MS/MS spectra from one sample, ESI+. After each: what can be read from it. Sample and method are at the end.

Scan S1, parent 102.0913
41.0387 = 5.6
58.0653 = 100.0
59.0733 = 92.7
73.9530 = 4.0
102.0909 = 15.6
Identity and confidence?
Ion formula C5H12NO+; adduct and structure open. Class: Organonitrogen compounds. It comes off at 24.3 min.
Annotated peaks: 41.0387 C3H5+ (loss of C2H7NO) | 58.0653 C3H8N+ (loss of C2H4O) | 102.0909 C5H12NO+ precursor

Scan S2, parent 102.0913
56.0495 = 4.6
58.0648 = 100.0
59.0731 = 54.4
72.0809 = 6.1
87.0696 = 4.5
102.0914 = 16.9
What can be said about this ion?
Ion formula C5H12NO+; adduct and structure open. Class: Organonitrogen compounds. It comes off at 24.3 min.
Annotated peaks: 56.0495 C3H6N+ (loss of C2H6O) | 58.0648 C3H8N+ (loss of C2H4O) | 72.0809 C4H10N+ (loss of CH2O) | 102.0914 C5H12NO+ precursor

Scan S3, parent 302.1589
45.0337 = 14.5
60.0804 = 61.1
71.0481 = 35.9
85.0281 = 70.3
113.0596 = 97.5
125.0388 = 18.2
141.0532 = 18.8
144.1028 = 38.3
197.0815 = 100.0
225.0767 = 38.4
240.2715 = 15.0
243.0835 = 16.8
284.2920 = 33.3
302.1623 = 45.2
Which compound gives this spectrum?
[M+H]+ of CAR 7:2;O2, C14H23NO6 (rule-based lipid annotation). The places of the oxygens and of any double bond are not determined. It comes off at 24.3 min.
Annotated peaks: 45.0337 C2H5O+ | 60.0804 C3H10N+ | 71.0481 C4H7O+ | 85.0281 C4H5O2+ | 113.0596 C6H9O2+ | 197.0815 C10H13O4+ | 302.1623 C14H24NO6+ precursor

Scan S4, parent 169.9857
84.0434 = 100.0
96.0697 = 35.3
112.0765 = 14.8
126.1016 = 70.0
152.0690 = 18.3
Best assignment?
Not annotated. It comes off at 24.7 min.

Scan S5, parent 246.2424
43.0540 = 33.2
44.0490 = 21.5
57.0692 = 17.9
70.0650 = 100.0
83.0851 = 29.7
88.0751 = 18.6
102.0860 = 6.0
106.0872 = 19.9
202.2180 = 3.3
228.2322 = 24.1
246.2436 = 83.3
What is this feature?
Ion formula C14H32NO2+; adduct and structure open. It comes off at 24.9 min.
Annotated peaks: 43.0540 C3H7+ | 57.0692 C4H9+ | 83.0851 C6H11+ | 228.2322 C14H30NO+ (loss of H2O) | 246.2436 C14H32NO2+ precursor

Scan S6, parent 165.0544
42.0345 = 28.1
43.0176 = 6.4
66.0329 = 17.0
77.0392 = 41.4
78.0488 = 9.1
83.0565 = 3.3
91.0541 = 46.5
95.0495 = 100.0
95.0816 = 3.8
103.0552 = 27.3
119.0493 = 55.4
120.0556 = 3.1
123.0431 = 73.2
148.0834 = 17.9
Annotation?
Ion formula C9H9O3+; adduct and structure open. It comes off at 25.4 min.
Annotated peaks: 43.0176 C2H3O+ | 77.0392 C6H5+ (loss of C3H4O3) | 91.0541 C7H7+ (loss of C2H2O3) | 95.0495 C6H7O+ (loss of C3H2O2) | 119.0493 C8H7O+ (loss of CH2O2) | 123.0431 C7H7O2+ (loss of C2H2O)

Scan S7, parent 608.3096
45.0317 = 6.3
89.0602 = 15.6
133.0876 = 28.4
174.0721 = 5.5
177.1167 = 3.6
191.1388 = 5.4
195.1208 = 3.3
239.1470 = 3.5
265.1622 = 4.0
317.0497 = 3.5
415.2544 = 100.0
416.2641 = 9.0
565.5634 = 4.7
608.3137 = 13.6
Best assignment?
Ion formula C24H50NO16+; adduct and structure open. Class: Organooxygen compounds. It comes off at 27.3 min.
Annotated peaks: 89.0602 C4H9O2+ | 415.2544 C18H39O10+ | 416.2641 C21H38NO7+ | 608.3137 C24H50NO16+ precursor

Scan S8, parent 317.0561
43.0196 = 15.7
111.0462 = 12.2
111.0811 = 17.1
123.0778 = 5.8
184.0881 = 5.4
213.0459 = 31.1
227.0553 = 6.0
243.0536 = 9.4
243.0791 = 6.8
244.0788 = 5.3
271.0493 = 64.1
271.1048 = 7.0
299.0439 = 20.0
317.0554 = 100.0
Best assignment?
No confident match or formula. It comes off at 27.6 min.

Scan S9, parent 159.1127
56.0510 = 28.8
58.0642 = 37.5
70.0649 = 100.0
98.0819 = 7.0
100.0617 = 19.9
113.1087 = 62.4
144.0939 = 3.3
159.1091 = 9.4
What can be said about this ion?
Likely formula C7H14N2O2 ([M+H]+, ion C7H15N2O2+). It comes off at 27.8 min.
Possible structures for C7H14N2O2 [M+H]+ (probability): 2-(4-methylpiperazin-1-yl)acetic acid, CN1CCN(CC(=O)O)CC1: 17% | not listed: 83%
Annotated peaks: 58.0642 C3H8N+ | 70.0649 C4H8N+ (loss of C3H7NO2)

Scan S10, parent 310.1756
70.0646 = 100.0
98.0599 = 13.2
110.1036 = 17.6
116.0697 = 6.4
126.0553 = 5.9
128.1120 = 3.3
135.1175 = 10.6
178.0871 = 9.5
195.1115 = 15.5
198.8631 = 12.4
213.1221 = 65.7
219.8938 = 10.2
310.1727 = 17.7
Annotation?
Likely formula C15H23N3O4 ([M+H]+, ion C15H24N3O4+). Class: Polypeptides. It comes off at 28.1 min.
Possible structures for C15H23N3O4 [M+H]+ (probability): Pro-Pro-Pro, O=C(O)C1CCCN1C(=O)C1CCCN1C(=O)C1CCCN1: 60% | not listed: 40%
Annotated peaks: 70.0646 C4H8N+ | 98.0599 C5H8NO+ | 116.0697 C5H10NO2+ | 126.0553 C6H8NO2+ | 135.1175 C10H15+ | 213.1221 C10H17N2O3+ (loss of C5H7NO) | 310.1727 C15H24N3O4+ precursor

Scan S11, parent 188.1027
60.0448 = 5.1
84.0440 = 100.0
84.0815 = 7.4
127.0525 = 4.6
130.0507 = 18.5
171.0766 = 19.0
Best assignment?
Likely formula C7H13N3O3 ([M+H]+, ion C7H14N3O3+). Class: Carboxylic acids and derivatives. It comes off at 28.9 min.
Possible structures for C7H13N3O3 [M+H]+ (probability): CC(=N)NC(=O)CCC(N)C(=O)O (in silico): 13% | CC(=O)NC(CCC(=N)N)C(=O)O (in silico): 5% | 5-amino-2-(1-aminoethylideneamino)-5-oxopentanoic acid, CC(N)=NC(CCC(N)=O)C(=O)O: 5% | not listed: 77%
Annotated peaks: 60.0448 C2H6NO+ | 84.0440 C4H6NO+ | 84.0815 C5H10N+ | 171.0766 C7H11N2O3+ (loss of NH3)

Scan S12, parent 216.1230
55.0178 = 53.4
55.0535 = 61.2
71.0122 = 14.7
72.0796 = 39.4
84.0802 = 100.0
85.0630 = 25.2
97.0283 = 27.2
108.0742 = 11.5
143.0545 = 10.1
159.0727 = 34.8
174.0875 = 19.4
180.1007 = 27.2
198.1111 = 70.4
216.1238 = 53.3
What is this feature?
Ion formula C10H18NO4+; adduct and structure open. It comes off at 29.3 min.
Annotated peaks: 55.0178 C3H3O+ | 55.0535 C4H7+ | 71.0122 C3H3O2+ | 84.0802 C5H10N+ | 97.0283 C5H5O2+ | 180.1007 C10H14NO2+ (loss of 2 H2O) | 216.1238 C10H18NO4+ precursor

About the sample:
Species: Homo sapiens
MS platform: 6545 Q-TOF LC/MS
Study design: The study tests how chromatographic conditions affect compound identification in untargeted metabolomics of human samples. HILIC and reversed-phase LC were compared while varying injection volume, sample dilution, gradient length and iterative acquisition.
Dose: 10 uL injection
Dataset: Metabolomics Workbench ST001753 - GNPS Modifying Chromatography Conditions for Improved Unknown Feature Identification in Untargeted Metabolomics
